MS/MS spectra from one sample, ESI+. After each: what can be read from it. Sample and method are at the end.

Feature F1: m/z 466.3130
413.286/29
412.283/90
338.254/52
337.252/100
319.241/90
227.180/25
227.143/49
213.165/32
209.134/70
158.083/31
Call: C26H43NO6, [M+H]+: glycocholic acid or an isomer (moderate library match). CC(CCC(=O)NCC(=O)O)C1CCC2C3C(O)CC4CC(O)CCC4(C)C3CC(O)C12C. Compound class: Lipids and lipid-like molecules > Steroids and steroid derivatives. Retention time: 591 s.
Assigned peaks: 158.083 C7H12NO3+ | 209.134 C16H17+ | 213.165 C16H21+ | 227.143 C16H19O+ | 227.180 C17H23+ | 319.241 C24H31+ | 337.252 C24H33O+ | 338.254 C16H36NO6+

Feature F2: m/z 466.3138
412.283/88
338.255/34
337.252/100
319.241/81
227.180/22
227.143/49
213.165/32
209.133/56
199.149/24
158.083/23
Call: Formula C26H43NO6, ion [M+H]+. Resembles glycocholic acid (CC(CCC(=O)NCC(=O)O)C1CCC2C3C(O)CC4CC(O)CCC4(C)C3CC(O)C12C) but not peak for peak; possibly an isomer. Class: Lipids and lipid-like molecules / Steroids and steroid derivatives. Retention time: 593 s.
Assigned peaks: 158.083 C7H12NO3+ | 199.149 C15H19+ | 209.133 C16H17+ | 213.165 C16H21+ | 227.143 C16H19O+ | 319.241 C24H31+ | 337.252 C24H33O+

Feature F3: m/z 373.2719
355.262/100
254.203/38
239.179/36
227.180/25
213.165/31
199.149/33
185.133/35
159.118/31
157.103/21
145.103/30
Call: Putatively cholic acid (C24H40O5, [M+H-2H2O]+): CC(CCC(=O)O)C1CCC2C3C(O)CC4CC(O)CCC4(C)C3CC(O)C12C. Class: Steroids and steroid derivatives. Retention time: 637 s.
Assigned peaks: 145.103 C11H13+ | 157.103 C12H13+ | 159.118 C12H15+ | 185.133 C14H17+ | 199.149 C15H19+ | 213.165 C16H21+ | 227.180 C17H23+ | 239.179 C18H23+ | 355.262 C24H35O2+ (H2O lost)

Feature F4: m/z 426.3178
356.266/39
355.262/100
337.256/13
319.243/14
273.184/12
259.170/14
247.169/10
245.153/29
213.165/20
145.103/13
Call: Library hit: cholic acid; C24H40O5; [M+NH4]+; CC(CCC(=O)O)C1CCC2C3C(O)CC4CC(O)CCC4(C)C3CC(O)C12C. Belongs to Lipids and lipid-like molecules > Steroids and steroid derivatives. Retention time: 640 s.
Assigned peaks: 213.165 C16H21+ | 337.256 C24H33O+ (H11NO4 lost) | 355.262 C24H35O2+ (H9NO3 lost)

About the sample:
Organism or sample type: Streptomyces
Instrument: Bruker maXis ESI Quadrupole TOF
Extract: methanol, solid phase extraction
Material: agar culture extract
Medium: YPM agar
